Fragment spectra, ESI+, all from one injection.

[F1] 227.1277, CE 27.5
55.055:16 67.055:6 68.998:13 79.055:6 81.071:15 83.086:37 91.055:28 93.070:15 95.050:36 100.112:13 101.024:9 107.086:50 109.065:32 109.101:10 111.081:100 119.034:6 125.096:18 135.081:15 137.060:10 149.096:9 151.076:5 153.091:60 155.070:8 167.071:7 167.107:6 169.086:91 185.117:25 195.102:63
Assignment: Fragments: 195.102 C11H15O3+, 169.086 C9H13O3+, 153.091 C9H13O2+, 111.081 C7H11O+. Likely formula C12H18O4 ([M+H]+, ion C12H19O4+). Likely class: Keto acids and derivatives.

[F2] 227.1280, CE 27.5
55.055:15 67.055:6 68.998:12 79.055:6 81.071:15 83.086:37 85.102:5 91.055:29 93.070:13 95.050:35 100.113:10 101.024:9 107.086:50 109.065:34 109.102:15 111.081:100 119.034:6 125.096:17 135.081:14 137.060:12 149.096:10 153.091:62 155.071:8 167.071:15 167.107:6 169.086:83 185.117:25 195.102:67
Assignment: Fragment formulas: 195.102 C11H15O3+, 169.086 C9H13O3+, 153.091 C9H13O2+, 111.081 C7H11O+, 107.086 C8H11+, 83.086 C6H11+. Likely formula C12H18O4 ([M+H]+, ion C12H19O4+).

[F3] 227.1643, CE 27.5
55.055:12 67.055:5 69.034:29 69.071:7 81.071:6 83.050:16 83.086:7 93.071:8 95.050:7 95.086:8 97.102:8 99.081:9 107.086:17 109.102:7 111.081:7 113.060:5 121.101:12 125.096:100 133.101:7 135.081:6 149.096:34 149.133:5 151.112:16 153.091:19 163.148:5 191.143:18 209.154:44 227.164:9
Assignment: Fragments: 209.154 C13H21O2+, 191.143 C13H19O+, 153.091 C9H13O2+, 149.096 C10H13O+, 125.096 C8H13O+, 69.034 C4H5O+. Likely formula C13H22O3 ([M+H]+, ion C13H23O3+).

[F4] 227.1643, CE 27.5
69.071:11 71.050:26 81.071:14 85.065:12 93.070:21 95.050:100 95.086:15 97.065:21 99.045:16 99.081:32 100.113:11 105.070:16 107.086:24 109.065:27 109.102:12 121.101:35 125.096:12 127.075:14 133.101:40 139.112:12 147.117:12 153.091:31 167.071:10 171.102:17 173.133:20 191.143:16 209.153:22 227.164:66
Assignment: Main product ions: 133.101 C10H13+, 121.101 C9H13+, 95.050 C6H7O+. Likely formula C13H22O3 ([M+H]+, ion C13H23O3+).

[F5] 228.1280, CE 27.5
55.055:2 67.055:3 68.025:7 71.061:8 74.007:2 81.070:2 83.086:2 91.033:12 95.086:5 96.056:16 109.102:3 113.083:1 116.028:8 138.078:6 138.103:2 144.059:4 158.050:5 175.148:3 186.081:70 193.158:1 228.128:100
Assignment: Losses: C3H6 (propene) to 186.081. Ametryn, C9H17N5S, [M+H]+, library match (level 2). SMILES CCNc1nc(NC(C)C)nc(SC)n1 No standard was run, so an isomer is possible. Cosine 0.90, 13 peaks.

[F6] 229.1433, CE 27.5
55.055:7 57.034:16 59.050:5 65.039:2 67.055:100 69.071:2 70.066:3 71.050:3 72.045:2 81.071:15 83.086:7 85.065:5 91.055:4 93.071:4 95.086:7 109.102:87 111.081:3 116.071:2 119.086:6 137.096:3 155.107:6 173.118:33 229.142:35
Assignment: Fragment formulas: 109.102 C8H13+, 67.055 C5H7+. Likely formula C12H20O4 ([M+H]+, ion C12H21O4+).

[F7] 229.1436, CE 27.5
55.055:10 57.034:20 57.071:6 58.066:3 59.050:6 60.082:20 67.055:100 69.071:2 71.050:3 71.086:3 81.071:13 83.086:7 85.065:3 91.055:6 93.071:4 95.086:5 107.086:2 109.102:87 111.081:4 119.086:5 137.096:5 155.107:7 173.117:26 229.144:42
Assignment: Fragment formulas: 173.117 C9H17O3+, 109.102 C8H13+, 81.071 C6H9+, 67.055 C5H7+, 57.034 C3H5O+, 55.055 C4H7+. Likely formula C12H20O4 ([M+H]+, ion C12H21O4+).

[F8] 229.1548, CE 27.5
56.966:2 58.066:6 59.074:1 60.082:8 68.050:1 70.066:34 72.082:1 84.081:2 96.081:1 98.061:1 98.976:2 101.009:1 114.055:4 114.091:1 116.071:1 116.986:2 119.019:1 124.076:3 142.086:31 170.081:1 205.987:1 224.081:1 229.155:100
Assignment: Fragment formulas: 142.086 C7H12NO2+, 70.066 C4H8N+, 60.082 C3H10N+, 58.066 C3H8N+. Composition C11H21N2O3+; not identified further.
Possible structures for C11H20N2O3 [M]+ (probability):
Tmap, CC(C(=O)N1CCCC1C(=O)[O-])[N+](C)(C)C: 0.30
something else: 0.70

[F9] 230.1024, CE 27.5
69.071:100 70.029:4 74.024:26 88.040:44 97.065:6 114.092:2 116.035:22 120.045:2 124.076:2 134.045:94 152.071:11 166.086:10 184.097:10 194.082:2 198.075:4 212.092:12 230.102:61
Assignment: Peaks explained: 134.045 C4H8NO4+, 88.040 C3H6NO2+, 69.071 C5H9+. Likely formula C10H15NO5 ([M+H]+, ion C10H16NO5+).
Possible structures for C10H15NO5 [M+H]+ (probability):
2-(cyclopentanecarbonylamino)butanedioic acid, O=C(O)CC(NC(=O)C1CCCC1)C(=O)O: 0.12
CCCC=CC(=O)NC(CC(=O)O)C(=O)O (in silico): 0.11
something else: 0.77

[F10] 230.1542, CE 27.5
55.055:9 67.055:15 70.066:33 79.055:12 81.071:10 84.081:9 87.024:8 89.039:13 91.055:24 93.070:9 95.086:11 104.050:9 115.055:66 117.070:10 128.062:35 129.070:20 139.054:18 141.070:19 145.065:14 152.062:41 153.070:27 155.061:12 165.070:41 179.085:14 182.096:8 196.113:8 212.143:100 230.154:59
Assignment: Main product ions: 212.143 C15H18N+, 115.055 C9H7+, 70.066 C4H8N+. Composition C15H20NO+; not identified further.

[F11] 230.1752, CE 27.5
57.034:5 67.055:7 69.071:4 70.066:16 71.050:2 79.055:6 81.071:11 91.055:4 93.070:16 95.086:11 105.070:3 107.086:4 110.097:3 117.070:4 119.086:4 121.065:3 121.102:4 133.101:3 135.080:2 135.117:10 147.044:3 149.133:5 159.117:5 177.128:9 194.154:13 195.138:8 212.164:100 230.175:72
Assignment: Main product ions: 212.164 C12H22NO2+, 93.070 C7H9+, 70.066 C4H8N+. Likely formula C12H23NO3 ([M+H]+, ion C12H24NO3+).

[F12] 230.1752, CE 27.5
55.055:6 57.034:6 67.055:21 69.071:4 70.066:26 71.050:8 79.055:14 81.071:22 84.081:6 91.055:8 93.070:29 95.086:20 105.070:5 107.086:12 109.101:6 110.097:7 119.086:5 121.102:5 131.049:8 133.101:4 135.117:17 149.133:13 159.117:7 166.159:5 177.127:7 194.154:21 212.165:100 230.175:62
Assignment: Fragments: 212.165 C12H22NO2+, 194.154 C12H20NO+, 93.070 C7H9+, 81.071 C6H9+, 70.066 C4H8N+, 67.055 C5H7+. Likely formula C12H23NO3 ([M+H]+, ion C12H24NO3+).

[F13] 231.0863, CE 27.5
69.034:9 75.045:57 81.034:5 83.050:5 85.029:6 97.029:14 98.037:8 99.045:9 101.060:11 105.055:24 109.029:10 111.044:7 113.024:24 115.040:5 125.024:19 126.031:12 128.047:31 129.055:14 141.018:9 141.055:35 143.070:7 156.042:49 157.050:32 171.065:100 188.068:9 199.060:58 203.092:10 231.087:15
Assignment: Assigned ions: 199.060 C9H11O5+, 171.065 C8H11O4+, 141.055 C7H9O3+, 75.045 C3H7O2+. Composition C10H15O6+; not identified further.

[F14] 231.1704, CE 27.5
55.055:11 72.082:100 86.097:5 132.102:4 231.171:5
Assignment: Peaks explained: 72.082 C4H10N+, 55.055 C4H7+. Likely formula C11H22N2O3 ([M+H]+, ion C11H23N2O3+).
Possible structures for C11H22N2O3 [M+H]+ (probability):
Valylleucine, CC(C)CC(NC(=O)C(N)C(C)C)C(=O)O: 0.08
ValylIsoleucine, CCC(C)C(NC(=O)C(N)C(C)C)C(=O)O: 0.05
something else: 0.87

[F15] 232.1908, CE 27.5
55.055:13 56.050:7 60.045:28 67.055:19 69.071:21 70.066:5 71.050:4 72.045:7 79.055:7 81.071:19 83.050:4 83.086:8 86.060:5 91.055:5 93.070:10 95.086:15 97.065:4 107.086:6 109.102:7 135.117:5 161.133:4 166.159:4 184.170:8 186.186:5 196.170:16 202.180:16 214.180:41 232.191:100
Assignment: Peaks explained: 214.180 C12H24NO2+, 69.071 C5H9+, 67.055 C5H7+, 60.045 C2H6NO+. Composition C12H26NO3+; not identified further.
Possible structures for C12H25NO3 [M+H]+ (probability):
NC(CO)C(=O)CCCCCCCCCO (in silico): 0.18
something else: 0.82

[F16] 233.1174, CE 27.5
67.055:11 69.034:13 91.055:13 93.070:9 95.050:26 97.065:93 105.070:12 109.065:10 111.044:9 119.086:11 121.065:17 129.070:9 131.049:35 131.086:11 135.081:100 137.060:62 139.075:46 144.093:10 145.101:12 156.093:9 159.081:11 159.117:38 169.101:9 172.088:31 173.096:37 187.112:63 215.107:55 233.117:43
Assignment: Peaks explained: 187.112 C13H15O+, 135.081 C9H11O+, 97.065 C6H9O+. Composition C14H17O3+; not identified further.

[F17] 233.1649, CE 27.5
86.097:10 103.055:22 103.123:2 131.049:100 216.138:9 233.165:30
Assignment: Main product ions: 216.138 C14H18NO+, 131.049 C9H7O+, 103.055 C8H7+, 86.097 C5H12N+. Likely formula C14H20N2O ([M+H]+, ion C14H21N2O+).
Possible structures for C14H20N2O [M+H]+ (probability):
N-(5-aminopentyl)-3-phenylprop-2-enamide, NCCCCCNC(=O)C=Cc1ccccc1 (in silico): 0.23
something else: 0.77

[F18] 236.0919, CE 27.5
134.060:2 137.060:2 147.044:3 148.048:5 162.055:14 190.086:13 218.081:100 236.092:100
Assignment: Peaks explained: 218.081 C12H12NO3+, 190.086 C11H12NO2+, 162.055 C9H8NO2+. Likely formula C12H13NO4 ([M+H]+, ion C12H14NO4+).

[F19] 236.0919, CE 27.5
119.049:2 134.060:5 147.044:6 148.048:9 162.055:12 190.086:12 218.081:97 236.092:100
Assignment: Assigned ions: 218.081 C12H12NO3+, 190.086 C11H12NO2+, 162.055 C9H8NO2+, 147.044 C9H7O2+. Likely formula C12H13NO4 ([M+H]+, ion C12H14NO4+).

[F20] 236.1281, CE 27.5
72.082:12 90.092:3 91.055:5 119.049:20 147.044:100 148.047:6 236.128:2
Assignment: Peaks explained: 147.044 C9H7O2+, 119.049 C8H7O+. Likely formula C13H17NO3 ([M+H]+, ion C13H18NO3+).
Possible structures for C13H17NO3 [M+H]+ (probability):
CC(C)(CO)NC(=O)C=Cc1ccc(O)cc1: 0.14
CC(C)(N)COC(=O)C=Cc1ccc(O)cc1 (in silico): 0.11
N-(4-hydroxybutyl)-3-(4-hydroxyphenyl)prop-2-enamide, O=C(C=Cc1ccc(O)cc1)NCCCCO: 0.07
something else: 0.68

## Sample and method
Source given for the study: Sagittaria trifolia
Acquired on: Q Exactive
Data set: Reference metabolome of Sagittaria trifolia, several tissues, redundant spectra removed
